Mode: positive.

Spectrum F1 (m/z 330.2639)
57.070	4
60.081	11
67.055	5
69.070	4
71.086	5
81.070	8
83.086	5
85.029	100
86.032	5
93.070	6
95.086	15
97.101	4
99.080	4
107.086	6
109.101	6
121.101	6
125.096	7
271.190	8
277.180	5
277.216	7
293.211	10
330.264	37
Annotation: [M+H]+ of CAR 11:0, C18H35NO4 (rule-based lipid annotation). Retention 194 s.
Peaks: m/z 57.070 C4H9+ | m/z 60.081 C3H10N+ | m/z 67.055 C5H7+ | m/z 69.070 C5H9+ | m/z 71.086 C5H11+ | m/z 81.070 C6H9+ | m/z 83.086 C6H11+ | m/z 85.029 C4H5O2+ | m/z 93.070 C7H9+ | m/z 95.086 C7H11+ | m/z 97.101 C7H13+ | m/z 99.080 C6H11O+ | m/z 107.086 C8H11+ | m/z 109.101 C8H13+ | m/z 121.101 C9H13+ | m/z 125.096 C8H13O+ | m/z 271.190 C15H27O4+ (C3H9N lost) | m/z 277.216 C18H29O2+ (2 H2O + NH3 lost) | m/z 330.264 C18H36NO4+ (precursor)

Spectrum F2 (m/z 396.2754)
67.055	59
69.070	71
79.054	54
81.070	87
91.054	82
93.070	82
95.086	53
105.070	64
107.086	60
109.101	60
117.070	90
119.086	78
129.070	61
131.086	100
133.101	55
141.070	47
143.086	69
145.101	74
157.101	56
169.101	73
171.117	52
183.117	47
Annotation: The ion is C22H38NO5+. Retention 194 s.
Peaks: m/z 67.055 C5H7+ | m/z 69.070 C5H9+ | m/z 79.054 C6H7+ | m/z 81.070 C6H9+ | m/z 91.054 C7H7+ | m/z 93.070 C7H9+ | m/z 95.086 C7H11+ | m/z 105.070 C8H9+ | m/z 107.086 C8H11+ | m/z 109.101 C8H13+ | m/z 117.070 C9H9+ | m/z 119.086 C9H11+ | m/z 129.070 C10H9+ | m/z 131.086 C10H11+ | m/z 133.101 C10H13+ | m/z 141.070 C11H9+ | m/z 143.086 C11H11+ | m/z 145.101 C11H13+ | m/z 157.101 C12H13+ | m/z 169.101 C13H13+ | m/z 171.117 C13H15+ | m/z 183.117 C14H15+

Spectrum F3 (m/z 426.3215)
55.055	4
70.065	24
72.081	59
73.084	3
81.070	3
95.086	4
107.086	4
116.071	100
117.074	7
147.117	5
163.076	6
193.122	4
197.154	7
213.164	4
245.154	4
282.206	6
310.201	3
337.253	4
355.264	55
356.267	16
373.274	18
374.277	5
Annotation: The ion is C24H44NO5+. Retention 199 s.
Peaks: m/z 147.117 C11H15+ | m/z 163.076 C10H11O2+ | m/z 197.154 C12H21O2+ | m/z 213.164 C16H21+ | m/z 282.206 C16H28NO3+ (C8H16O2 lost) | m/z 355.264 C24H35O2+ (H9NO3 lost) | m/z 373.274 C24H37O3+ (2 H2O + NH3 lost)

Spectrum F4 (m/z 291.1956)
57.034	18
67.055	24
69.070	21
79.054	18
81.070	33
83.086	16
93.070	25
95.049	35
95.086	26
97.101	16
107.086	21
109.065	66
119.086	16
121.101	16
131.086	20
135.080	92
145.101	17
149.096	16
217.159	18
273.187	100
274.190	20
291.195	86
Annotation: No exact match. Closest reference: FA 18:2;O3 ([M+H-2H2O]+ 293.2111), shifted by -2.0157 (-H2). Ion formula C18H27O3+. The formula is firmer than the structure. Retention 203 s.
Peaks: m/z 67.055 C5H7+ | m/z 69.070 C5H9+ | m/z 79.054 C6H7+ | m/z 81.070 C6H9+ | m/z 83.086 C6H11+ | m/z 93.070 C7H9+ (C11H18O3 lost) | m/z 95.049 C6H7O+ (C12H20O2 lost) | m/z 95.086 C7H11+ (C11H16O3 lost) | m/z 97.101 C7H13+ (C11H14O3 lost) | m/z 107.086 C8H11+ (C10H16O3 lost) | m/z 109.065 C7H9O+ (C11H18O2 lost) | m/z 119.086 C9H11+ (C9H16O3 lost) | m/z 121.101 C9H13+ (C9H14O3 lost) | m/z 131.086 C10H11+ (C8H16O3 lost) | m/z 135.080 C9H11O+ (C9H16O2 lost) | m/z 145.101 C11H13+ (C7H14O3 lost) | m/z 149.096 C10H13O+ (C8H14O2 lost) | m/z 273.187 C18H25O2+ (H2O lost) | m/z 291.195 C18H27O3+ (precursor)

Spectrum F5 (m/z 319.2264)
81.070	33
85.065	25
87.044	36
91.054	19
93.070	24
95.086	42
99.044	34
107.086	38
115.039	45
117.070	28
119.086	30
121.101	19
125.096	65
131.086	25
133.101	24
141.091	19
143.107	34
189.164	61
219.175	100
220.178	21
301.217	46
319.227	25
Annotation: The ion is C20H31O3+. Retention 203 s.
Peaks: m/z 81.070 C6H9+ | m/z 85.065 C5H9O+ | m/z 87.044 C4H7O2+ | m/z 91.054 C7H7+ | m/z 93.070 C7H9+ | m/z 95.086 C7H11+ | m/z 99.044 C5H7O2+ | m/z 107.086 C8H11+ | m/z 115.039 C5H7O3+ | m/z 117.070 C9H9+ | m/z 119.086 C9H11+ | m/z 121.101 C9H13+ (C11H18O3 lost) | m/z 125.096 C8H13O+ (C12H18O2 lost) | m/z 131.086 C10H11+ (C10H20O3 lost) | m/z 133.101 C10H13+ (C10H18O3 lost) | m/z 141.091 C8H13O2+ (C12H18O lost) | m/z 143.107 C8H15O2+ (C12H16O lost) | m/z 189.164 C14H21+ (C6H10O3 lost) | m/z 219.175 C15H23O+ (C5H8O2 lost) | m/z 301.217 C20H29O2+ (H2O lost) | m/z 319.227 C20H31O3+ (precursor)

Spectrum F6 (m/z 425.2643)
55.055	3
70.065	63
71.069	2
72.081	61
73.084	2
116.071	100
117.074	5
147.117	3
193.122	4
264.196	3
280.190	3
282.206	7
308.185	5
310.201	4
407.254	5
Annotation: Likely formula C22H36N2O6 ([M+H]+, ion C22H37N2O6+). Retention 206 s.
Candidates for C22H36N2O6 [M+H]+, with the chance of each: CC(C)C(NC(=O)CC1CCC(=O)C1CCCCCO)C(=O)N1CCCC1C(=O)O (in silico) 0.10 | other 0.90
Peaks: m/z 70.065 C4H8N+ | m/z 72.081 C4H10N+ | m/z 116.071 C5H10NO2+ | m/z 193.122 C12H17O2+ | m/z 282.206 C16H28NO3+ (C6H9NO3 lost) | m/z 308.185 C17H26NO4+ (C5H11NO2 lost) | m/z 407.254 C22H35N2O5+ (H2O lost)

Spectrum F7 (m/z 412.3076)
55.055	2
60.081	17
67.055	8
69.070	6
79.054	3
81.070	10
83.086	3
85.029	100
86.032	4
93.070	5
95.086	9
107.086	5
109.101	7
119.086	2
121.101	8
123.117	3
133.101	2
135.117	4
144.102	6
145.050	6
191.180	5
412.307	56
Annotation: CAR 16:2;O, C23H41NO5, [M+H]+; acylcarnitine by its class-specific fragments. Retention 206 s.
Peaks: m/z 60.081 C3H10N+ | m/z 67.055 C5H7+ | m/z 69.070 C5H9+ | m/z 81.070 C6H9+ | m/z 85.029 C4H5O2+ | m/z 93.070 C7H9+ | m/z 95.086 C7H11+ | m/z 107.086 C8H11+ | m/z 109.101 C8H13+ | m/z 121.101 C9H13+ | m/z 135.117 C10H15+ | m/z 144.102 C7H14NO2+ | m/z 145.050 C6H9O4+ | m/z 191.180 C14H23+ | m/z 412.307 C23H42NO5+ (precursor)

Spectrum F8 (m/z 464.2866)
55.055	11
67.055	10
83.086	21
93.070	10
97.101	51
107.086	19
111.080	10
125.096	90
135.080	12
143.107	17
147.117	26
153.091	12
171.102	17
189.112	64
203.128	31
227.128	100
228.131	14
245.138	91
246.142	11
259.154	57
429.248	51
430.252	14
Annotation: Likely formula C22H38O9 ([M+NH4]+, ion C22H42NO9+). Retention 208 s.
Candidates for C22H38O9 [M+NH4]+, with the chance of each: COC(=O)CCCCCCCC(=O)OCC(O)COC(=O)CCCCCCCC(=O)O (in silico) 0.05 | COC(=O)CCCCCCCC(=O)OC(CO)COC(=O)CCCCCCCC(=O)O (in silico) 0.04 | COC(=O)CCCCCCCC(=O)OCC(CO)OC(=O)CCCCCCCC(=O)O (in silico) 0.04 | other 0.87
Peaks: m/z 55.055 C4H7+ | m/z 67.055 C5H7+ | m/z 83.086 C6H11+ | m/z 93.070 C7H9+ | m/z 97.101 C7H13+ | m/z 107.086 C8H11+ | m/z 111.080 C7H11O+ | m/z 125.096 C8H13O+ | m/z 135.080 C9H11O+ | m/z 143.107 C8H15O2+ | m/z 147.117 C11H15+ | m/z 153.091 C9H13O2+ | m/z 171.102 C9H15O3+ | m/z 189.112 C9H17O4+ | m/z 203.128 C10H19O4+ | m/z 227.128 C12H19O4+ | m/z 245.138 C12H21O5+ | m/z 259.154 C13H23O5+ | m/z 429.248 C22H37O8+ (H2O + NH3 lost)

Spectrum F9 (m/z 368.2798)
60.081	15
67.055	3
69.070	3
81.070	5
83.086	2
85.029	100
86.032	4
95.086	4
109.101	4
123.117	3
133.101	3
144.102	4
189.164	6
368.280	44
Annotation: Level 3: CAR 14:2 | C21H37NO4 | [M+H]+. Retention 209 s.
Peaks: m/z 60.081 C3H10N+ | m/z 81.070 C6H9+ | m/z 85.029 C4H5O2+ | m/z 95.086 C7H11+ | m/z 189.164 C14H21+ (C7H17NO4 lost) | m/z 368.280 C21H38NO4+ (precursor)

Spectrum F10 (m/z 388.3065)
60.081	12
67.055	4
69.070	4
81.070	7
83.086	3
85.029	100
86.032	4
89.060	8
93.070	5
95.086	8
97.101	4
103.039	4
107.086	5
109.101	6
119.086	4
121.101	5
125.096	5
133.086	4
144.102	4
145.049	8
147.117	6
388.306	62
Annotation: acylcarnitine; CAR 14:0;O; C21H41NO5; [M+H]+. Retention 210 s.
Peaks: m/z 60.081 C3H10N+ | m/z 67.055 C5H7+ | m/z 69.070 C5H9+ | m/z 81.070 C6H9+ | m/z 85.029 C4H5O2+ | m/z 93.070 C7H9+ | m/z 95.086 C7H11+ | m/z 97.101 C7H13+ | m/z 103.039 C4H7O3+ | m/z 107.086 C8H11+ | m/z 109.101 C8H13+ | m/z 121.101 C9H13+ | m/z 125.096 C8H13O+ | m/z 144.102 C7H14NO2+ | m/z 145.049 C6H9O4+ | m/z 147.117 C11H15+ | m/z 388.306 C21H42NO5+ (precursor)

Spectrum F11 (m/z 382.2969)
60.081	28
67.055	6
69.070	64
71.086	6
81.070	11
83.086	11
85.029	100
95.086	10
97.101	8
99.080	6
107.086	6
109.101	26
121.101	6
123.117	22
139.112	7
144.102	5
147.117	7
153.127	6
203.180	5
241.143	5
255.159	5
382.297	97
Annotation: The ion is C22H40NO4+. Retention 212 s.
Peaks: m/z 60.081 C3H10N+ | m/z 67.055 C5H7+ | m/z 69.070 C5H9+ | m/z 71.086 C5H11+ | m/z 81.070 C6H9+ | m/z 83.086 C6H11+ | m/z 85.029 C4H5O2+ | m/z 95.086 C7H11+ | m/z 97.101 C7H13+ | m/z 99.080 C6H11O+ | m/z 107.086 C8H11+ | m/z 109.101 C8H13+ | m/z 121.101 C9H13+ | m/z 123.117 C9H15+ | m/z 139.112 C9H15O+ | m/z 144.102 C7H14NO2+ | m/z 147.117 C11H15+ | m/z 153.127 C10H17O+ | m/z 203.180 C15H23+ (C7H17NO4 lost) | m/z 241.143 C13H21O4+ (C9H19N lost) | m/z 255.159 C14H23O4+ (C8H17N lost) | m/z 382.297 C22H40NO4+ (precursor)

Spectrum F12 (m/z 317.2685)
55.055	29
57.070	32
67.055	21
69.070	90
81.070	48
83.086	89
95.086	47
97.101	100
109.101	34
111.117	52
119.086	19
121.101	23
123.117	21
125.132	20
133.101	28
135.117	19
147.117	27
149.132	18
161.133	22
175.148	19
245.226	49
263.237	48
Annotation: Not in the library, but it fragments like Methyl 12-hydroxyoctadecanoate (CCCCCCC(O)CCCCCCCCCCC(=O)OC) offset by +1.9793 = +O -CH2. So [M+H]+ of C18H36O4. The scaffold is a hypothesis. Retention 214 s.
Peaks: m/z 55.055 C4H7+ | m/z 57.070 C4H9+ | m/z 67.055 C5H7+ | m/z 69.070 C5H9+ | m/z 81.070 C6H9+ | m/z 83.086 C6H11+ | m/z 95.086 C7H11+ | m/z 97.101 C7H13+ | m/z 109.101 C8H13+ | m/z 111.117 C8H15+ | m/z 121.101 C9H13+ (C9H24O4 lost) | m/z 123.117 C9H15+ (C9H22O4 lost) | m/z 125.132 C9H17+ (C9H20O4 lost) | m/z 135.117 C10H15+ (C8H22O4 lost) | m/z 149.132 C11H17+ (C7H20O4 lost)

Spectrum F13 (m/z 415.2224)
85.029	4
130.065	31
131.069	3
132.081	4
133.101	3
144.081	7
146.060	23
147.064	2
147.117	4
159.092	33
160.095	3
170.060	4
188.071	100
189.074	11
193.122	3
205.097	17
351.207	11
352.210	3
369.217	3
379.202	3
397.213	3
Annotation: Likely formula C23H30N2O5 ([M+H]+, ion C23H31N2O5+). Class: Carboxylic acids and derivatives. Retention 216 s.
Peaks: m/z 130.065 C9H8N+ | m/z 144.081 C10H10N+ | m/z 146.060 C9H8NO+ | m/z 147.117 C11H15+ | m/z 159.092 C10H11N2+ | m/z 188.071 C11H10NO2+ | m/z 205.097 C11H13N2O2+ | m/z 351.207 C22H27N2O2+ (CH2O2 + H2O lost)

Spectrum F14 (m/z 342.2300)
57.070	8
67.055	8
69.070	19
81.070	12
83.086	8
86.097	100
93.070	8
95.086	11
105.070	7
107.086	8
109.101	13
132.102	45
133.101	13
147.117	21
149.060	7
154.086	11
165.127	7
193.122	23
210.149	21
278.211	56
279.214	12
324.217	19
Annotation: Likely formula C18H31NO5 ([M+H]+, ion C18H32NO5+). Class: Carboxylic acids and derivatives. Retention 216 s.
Peaks: m/z 57.070 C4H9+ | m/z 67.055 C5H7+ | m/z 69.070 C5H9+ | m/z 81.070 C6H9+ | m/z 83.086 C6H11+ | m/z 86.097 C5H12N+ | m/z 93.070 C7H9+ | m/z 95.086 C7H11+ | m/z 105.070 C8H9+ | m/z 107.086 C8H11+ | m/z 109.101 C8H13+ | m/z 132.102 C6H14NO2+ | m/z 133.101 C10H13+ | m/z 147.117 C11H15+ (C7H17NO5 lost) | m/z 149.060 C9H9O2+ (C9H23NO3 lost) | m/z 154.086 C8H12NO2+ (C10H20O3 lost) | m/z 165.127 C11H17O+ (C7H15NO4 lost) | m/z 193.122 C12H17O2+ (C6H15NO3 lost) | m/z 210.149 C12H20NO2+ (C6H12O3 lost) | m/z 278.211 C17H28NO2+ (CH2O2 + H2O lost) | m/z 324.217 C18H30NO4+ (H2O lost)

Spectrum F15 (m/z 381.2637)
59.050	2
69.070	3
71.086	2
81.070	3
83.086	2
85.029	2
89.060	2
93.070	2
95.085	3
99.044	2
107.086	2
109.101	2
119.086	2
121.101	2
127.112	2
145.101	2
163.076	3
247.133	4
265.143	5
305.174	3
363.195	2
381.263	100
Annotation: The ion is C22H37O5+. This ion alone may not settle the call. Retention 216 s.
Peaks: m/z 59.050 C3H7O+ | m/z 69.070 C5H9+ | m/z 71.086 C5H11+ | m/z 81.070 C6H9+ | m/z 83.086 C6H11+ | m/z 85.029 C4H5O2+ | m/z 93.070 C7H9+ | m/z 95.085 C7H11+ | m/z 99.044 C5H7O2+ | m/z 107.086 C8H11+ | m/z 109.101 C8H13+ | m/z 119.086 C9H11+ | m/z 121.101 C9H13+ | m/z 127.112 C8H15O+ | m/z 145.101 C11H13+ | m/z 163.076 C10H11O2+ | m/z 265.143 C15H21O4+ (C7H16O lost) | m/z 381.263 C22H37O5+ (precursor)

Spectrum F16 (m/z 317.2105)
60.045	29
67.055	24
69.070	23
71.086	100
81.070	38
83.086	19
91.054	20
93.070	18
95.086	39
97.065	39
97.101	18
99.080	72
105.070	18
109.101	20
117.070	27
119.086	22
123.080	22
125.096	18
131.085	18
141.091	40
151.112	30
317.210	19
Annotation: The ion is C20H29O3+. Retention 220 s.
Peaks: m/z 67.055 C5H7+ | m/z 69.070 C5H9+ | m/z 71.086 C5H11+ | m/z 81.070 C6H9+ | m/z 83.086 C6H11+ | m/z 91.054 C7H7+ | m/z 93.070 C7H9+ | m/z 95.086 C7H11+ | m/z 97.065 C6H9O+ | m/z 97.101 C7H13+ | m/z 99.080 C6H11O+ | m/z 105.070 C8H9+ | m/z 109.101 C8H13+ | m/z 117.070 C9H9+ | m/z 119.086 C9H11+ (C11H18O3 lost) | m/z 123.080 C8H11O+ (C12H18O2 lost) | m/z 125.096 C8H13O+ (C12H16O2 lost) | m/z 131.085 C10H11+ (C10H18O3 lost) | m/z 141.091 C8H13O2+ (C12H16O lost) | m/z 151.112 C10H15O+ (C10H14O2 lost) | m/z 317.210 C20H29O3+ (precursor)

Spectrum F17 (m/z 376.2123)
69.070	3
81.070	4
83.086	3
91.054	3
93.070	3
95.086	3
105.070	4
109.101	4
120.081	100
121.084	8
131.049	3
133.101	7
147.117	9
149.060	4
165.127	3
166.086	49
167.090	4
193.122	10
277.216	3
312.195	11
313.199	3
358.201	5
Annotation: Level 3: related to FA 11:1 amide of phenylalanine, with +CO2 (+43.9898 Da). Ion C21H30NO5+, neutral C21H29NO5. The link is tentative. Retention 220 s.
Peaks: m/z 81.070 C6H9+ | m/z 83.086 C6H11+ | m/z 91.054 C7H7+ | m/z 93.070 C7H9+ | m/z 95.086 C7H11+ | m/z 105.070 C8H9+ | m/z 109.101 C8H13+ | m/z 120.081 C8H10N+ | m/z 131.049 C9H7O+ | m/z 149.060 C9H9O2+ | m/z 166.086 C9H12NO2+ | m/z 193.122 C12H17O2+ (C9H13NO3 lost)

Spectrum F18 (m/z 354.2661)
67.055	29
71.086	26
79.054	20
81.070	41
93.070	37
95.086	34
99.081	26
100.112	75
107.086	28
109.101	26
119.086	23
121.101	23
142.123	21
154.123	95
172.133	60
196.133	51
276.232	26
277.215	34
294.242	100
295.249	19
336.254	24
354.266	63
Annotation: The ion is C20H36NO4+. Retention 223 s.
Peaks: m/z 67.055 C5H7+ | m/z 71.086 C5H11+ | m/z 79.054 C6H7+ | m/z 81.070 C6H9+ | m/z 93.070 C7H9+ | m/z 95.086 C7H11+ | m/z 99.081 C6H11O+ | m/z 100.112 C6H14N+ | m/z 107.086 C8H11+ | m/z 109.101 C8H13+ | m/z 119.086 C9H11+ | m/z 121.101 C9H13+ | m/z 142.123 C8H16NO+ | m/z 154.123 C9H16NO+ | m/z 172.133 C9H18NO2+ (C11H18O2 lost) | m/z 196.133 C11H18NO2+ (C9H18O2 lost) | m/z 276.232 C18H30NO+ (C2H6O3 lost) | m/z 277.215 C18H29O2+ (C2H7NO2 lost) | m/z 294.242 C18H32NO2+ (C2H4O2 lost) | m/z 336.254 C20H34NO3+ (H2O lost) | m/z 354.266 C20H36NO4+ (precursor)

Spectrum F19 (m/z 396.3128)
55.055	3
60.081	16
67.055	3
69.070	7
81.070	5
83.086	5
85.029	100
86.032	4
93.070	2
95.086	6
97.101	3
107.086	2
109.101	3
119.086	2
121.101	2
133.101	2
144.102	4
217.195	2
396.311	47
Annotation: The ion is C23H42NO4+. Class: Fatty Acyls. Retention 228 s.
Peaks: m/z 60.081 C3H10N+ | m/z 69.070 C5H9+ | m/z 81.070 C6H9+ | m/z 83.086 C6H11+ | m/z 85.029 C4H5O2+ | m/z 95.086 C7H11+ | m/z 396.311 C23H42NO4+ (precursor)

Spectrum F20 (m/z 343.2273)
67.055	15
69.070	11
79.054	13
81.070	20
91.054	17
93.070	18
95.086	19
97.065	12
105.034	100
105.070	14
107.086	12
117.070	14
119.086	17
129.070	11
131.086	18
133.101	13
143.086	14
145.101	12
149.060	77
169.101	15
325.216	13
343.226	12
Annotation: The ion is C22H31O3+. Retention 233 s.
Peaks: m/z 67.055 C5H7+ | m/z 69.070 C5H9+ | m/z 79.054 C6H7+ | m/z 81.070 C6H9+ | m/z 91.054 C7H7+ | m/z 93.070 C7H9+ | m/z 95.086 C7H11+ | m/z 97.065 C6H9O+ | m/z 105.034 C7H5O+ | m/z 105.070 C8H9+ | m/z 107.086 C8H11+ | m/z 117.070 C9H9+ | m/z 119.086 C9H11+ | m/z 129.070 C10H9+ | m/z 131.086 C10H11+ | m/z 133.101 C10H13+ | m/z 143.086 C11H11+ | m/z 145.101 C11H13+ (C11H18O3 lost) | m/z 149.060 C9H9O2+ (C13H22O lost) | m/z 169.101 C13H13+ (C9H18O3 lost) | m/z 325.216 C22H29O2+ (H2O lost) | m/z 343.226 C22H31O3+ (precursor)

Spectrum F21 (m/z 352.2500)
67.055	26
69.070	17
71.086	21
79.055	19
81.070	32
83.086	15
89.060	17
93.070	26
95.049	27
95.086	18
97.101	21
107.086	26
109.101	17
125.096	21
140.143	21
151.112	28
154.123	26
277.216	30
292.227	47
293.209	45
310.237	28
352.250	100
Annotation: The ion is C20H34NO4+. Retention 240 s.
Peaks: m/z 67.055 C5H7+ | m/z 69.070 C5H9+ | m/z 71.086 C5H11+ | m/z 79.055 C6H7+ | m/z 81.070 C6H9+ | m/z 83.086 C6H11+ | m/z 93.070 C7H9+ | m/z 95.049 C6H7O+ | m/z 95.086 C7H11+ | m/z 97.101 C7H13+ | m/z 107.086 C8H11+ | m/z 109.101 C8H13+ | m/z 125.096 C8H13O+ | m/z 140.143 C9H18N+ | m/z 151.112 C10H15O+ | m/z 154.123 C9H16NO+ (C11H18O3 lost) | m/z 277.216 C18H29O2+ (C2H5NO2 lost) | m/z 292.227 C18H30NO2+ (C2H4O2 lost) | m/z 310.237 C18H32NO3+ (C2H2O lost) | m/z 352.250 C20H34NO4+ (precursor)

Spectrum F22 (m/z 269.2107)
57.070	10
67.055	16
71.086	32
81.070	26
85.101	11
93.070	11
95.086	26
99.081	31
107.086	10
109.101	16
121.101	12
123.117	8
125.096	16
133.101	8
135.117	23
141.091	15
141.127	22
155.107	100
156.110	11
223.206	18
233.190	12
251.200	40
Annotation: Level 3: related to the [M+H-H2O]+ ion of 8-hydroxy-8-(3-octyloxiran-2-yl)octanoic acid, CCCCCCCCC1OC1C(O)CCCCCCC(=O)O, with -C2H4 (-28.0313 Da). Ion formula C16H29O3+. The link is tentative. Retention 242 s.
Peaks: m/z 57.070 C4H9+ | m/z 67.055 C5H7+ | m/z 71.086 C5H11+ (C11H18O3 lost) | m/z 81.070 C6H9+ (C10H20O3 lost) | m/z 85.101 C6H13+ (C10H16O3 lost) | m/z 93.070 C7H9+ (C9H20O3 lost) | m/z 95.086 C7H11+ (C9H18O3 lost) | m/z 107.086 C8H11+ (C8H18O3 lost) | m/z 109.101 C8H13+ (C8H16O3 lost) | m/z 121.101 C9H13+ (C7H16O3 lost) | m/z 123.117 C9H15+ (C7H14O3 lost) | m/z 125.096 C8H13O+ (C8H16O2 lost) | m/z 133.101 C10H13+ (C6H16O3 lost) | m/z 135.117 C10H15+ (C6H14O3 lost) | m/z 141.127 C9H17O+ (C7H12O2 lost) | m/z 155.107 C9H15O2+ (C7H14O lost) | m/z 223.206 C15H27O+ (CH2O2 lost) | m/z 233.190 C16H25O+ (2 H2O lost) | m/z 251.200 C16H27O2+ (H2O lost)

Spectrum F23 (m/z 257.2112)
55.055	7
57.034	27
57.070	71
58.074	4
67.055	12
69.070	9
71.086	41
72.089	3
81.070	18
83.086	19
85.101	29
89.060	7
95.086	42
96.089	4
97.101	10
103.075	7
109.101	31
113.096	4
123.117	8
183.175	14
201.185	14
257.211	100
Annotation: The ion is C15H29O3+. Retention 243 s.
Peaks: m/z 55.055 C4H7+ | m/z 57.034 C3H5O+ | m/z 57.070 C4H9+ | m/z 67.055 C5H7+ (C10H22O3 lost) | m/z 69.070 C5H9+ (C10H20O3 lost) | m/z 71.086 C5H11+ (C10H18O3 lost) | m/z 81.070 C6H9+ (C9H20O3 lost) | m/z 83.086 C6H11+ (C9H18O3 lost) | m/z 85.101 C6H13+ (C9H16O3 lost) | m/z 95.086 C7H11+ (C8H18O3 lost) | m/z 97.101 C7H13+ (C8H16O3 lost) | m/z 103.075 C5H11O2+ (C10H18O lost) | m/z 109.101 C8H13+ (C7H16O3 lost) | m/z 113.096 C7H13O+ (C8H16O2 lost) | m/z 123.117 C9H15+ (C6H14O3 lost) | m/z 183.175 C12H23O+ (C3H6O2 lost) | m/z 201.185 C12H25O2+ (C3H4O lost) | m/z 257.211 C15H29O3+ (precursor)

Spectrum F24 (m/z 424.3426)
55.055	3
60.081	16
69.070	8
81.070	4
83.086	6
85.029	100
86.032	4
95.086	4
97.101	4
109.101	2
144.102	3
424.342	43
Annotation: The ion is C25H46NO4+. Class: Fatty Acyls. Retention 249 s.
Peaks: m/z 60.081 C3H10N+ | m/z 69.070 C5H9+ | m/z 83.086 C6H11+ | m/z 85.029 C4H5O2+ | m/z 424.342 C25H46NO4+ (precursor)

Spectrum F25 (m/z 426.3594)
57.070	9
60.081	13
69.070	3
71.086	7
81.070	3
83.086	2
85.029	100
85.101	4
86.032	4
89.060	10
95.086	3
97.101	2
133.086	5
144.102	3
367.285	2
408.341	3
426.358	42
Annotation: The ion is C25H48NO4+. Class: Fatty Acyls. Retention 265 s.
Peaks: m/z 57.070 C4H9+ | m/z 60.081 C3H10N+ | m/z 71.086 C5H11+ | m/z 85.029 C4H5O2+ | m/z 85.101 C6H13+ | m/z 426.358 C25H48NO4+ (precursor)

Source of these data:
Sample origin: Homo sapiens
Mass spectrometer: Q Exactive
Study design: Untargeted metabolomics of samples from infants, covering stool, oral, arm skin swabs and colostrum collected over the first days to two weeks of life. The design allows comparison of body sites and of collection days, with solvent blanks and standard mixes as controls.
Time: day 14
Method: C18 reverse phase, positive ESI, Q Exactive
Extract: ethanol-water (9:1)
Material: feces
Repository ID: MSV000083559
